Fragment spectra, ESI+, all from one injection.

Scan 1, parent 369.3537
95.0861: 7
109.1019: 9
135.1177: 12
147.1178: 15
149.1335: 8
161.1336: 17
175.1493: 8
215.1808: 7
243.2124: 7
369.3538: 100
Composition C27H45+; not identified further. Class: Steroids and steroid derivatives. Eluted at 1715 s.
Assigned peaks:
  369.3538 = C27H45+ precursor
  243.2124 = C18H27+
  215.1808 = C16H23+
  175.1493 = C13H19+
  161.1336 = C12H17+
  149.1335 = C11H17+
  147.1178 = C11H15+
  135.1177 = C10H15+
  109.1019 = C8H13+
  95.0861 = C7H11+

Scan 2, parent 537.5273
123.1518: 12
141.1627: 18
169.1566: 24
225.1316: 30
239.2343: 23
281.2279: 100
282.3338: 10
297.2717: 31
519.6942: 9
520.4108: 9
Unassigned. Eluted at 1717 s.

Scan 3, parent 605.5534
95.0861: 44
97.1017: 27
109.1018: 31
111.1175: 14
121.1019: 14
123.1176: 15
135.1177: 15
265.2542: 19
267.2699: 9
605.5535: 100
Composition C39H73O4+; not identified further. Class: Glycerolipids. Eluted at 1724 s.
Assigned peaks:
  605.5535 = C39H73O4+ precursor
  267.2699 = C18H35O+
  265.2542 = C18H33O+
  135.1177 = C10H15+
  123.1176 = C9H15+
  121.1019 = C9H13+
  111.1175 = C8H15+
  109.1018 = C8H13+
  97.1017 = C7H13+
  95.0861 = C7H11+

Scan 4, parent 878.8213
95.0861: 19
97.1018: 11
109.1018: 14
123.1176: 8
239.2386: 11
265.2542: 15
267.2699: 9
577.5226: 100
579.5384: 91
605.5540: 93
Level 3: TG 52:1 | C55H104O6 | [M+NH4]+. Eluted at 1728 s.
Assigned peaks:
  605.5540 = C39H73O4+
  579.5384 = C37H71O4+
  577.5226 = C37H69O4+
  267.2699 = C18H35O+
  265.2542 = C18H33O+
  239.2386 = C16H31O+
  123.1176 = C9H15+
  109.1018 = C8H13+
  97.1018 = C7H13+
  95.0861 = C7H11+

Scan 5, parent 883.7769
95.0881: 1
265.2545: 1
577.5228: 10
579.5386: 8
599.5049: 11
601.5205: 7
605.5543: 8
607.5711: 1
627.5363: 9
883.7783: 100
C55H104NaO6+; most likely C55H104O6 as [M+Na]+. No structure assigned. Class: Glycerolipids. Eluted at 1730 s.
Assigned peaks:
  883.7783 = C55H104NaO6+ precursor
  627.5363 = C39H72NaO4+
  607.5711 = C39H75O4+
  605.5543 = C39H73O4+
  601.5205 = C37H70NaO4+
  599.5049 = C37H68NaO4+
  579.5386 = C37H71O4+
  577.5228 = C37H69O4+
  265.2545 = C18H33O+

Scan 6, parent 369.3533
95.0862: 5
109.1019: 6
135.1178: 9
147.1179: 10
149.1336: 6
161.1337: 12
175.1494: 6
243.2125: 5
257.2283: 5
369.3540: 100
Composition C27H45+; not identified further. Class: Steroids and steroid derivatives. Eluted at 1744 s.
Assigned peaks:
  369.3540 = C27H45+ precursor
  257.2283 = C19H29+
  243.2125 = C18H27+
  175.1494 = C13H19+
  161.1337 = C12H17+
  149.1336 = C11H17+
  147.1179 = C11H15+
  135.1178 = C10H15+
  109.1019 = C8H13+
  95.0862 = C7H11+

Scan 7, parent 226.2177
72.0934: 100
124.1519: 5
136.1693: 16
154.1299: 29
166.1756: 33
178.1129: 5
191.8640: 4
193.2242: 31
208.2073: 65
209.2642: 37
Composition C14H28NO+; not identified further. Eluted at 1782 s.
Assigned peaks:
  208.2073 = C14H26N+ (loss of H2O)

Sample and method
Organism: Homo sapiens
Mass spectrometer: LTQ Orbitrap Velos
Study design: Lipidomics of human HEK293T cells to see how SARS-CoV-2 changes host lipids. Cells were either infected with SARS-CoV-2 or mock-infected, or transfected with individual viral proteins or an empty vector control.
Treatment: viral protein NSP7 plasmid
Strain: HEK293T
Time: 48 h
Material: cells
Project: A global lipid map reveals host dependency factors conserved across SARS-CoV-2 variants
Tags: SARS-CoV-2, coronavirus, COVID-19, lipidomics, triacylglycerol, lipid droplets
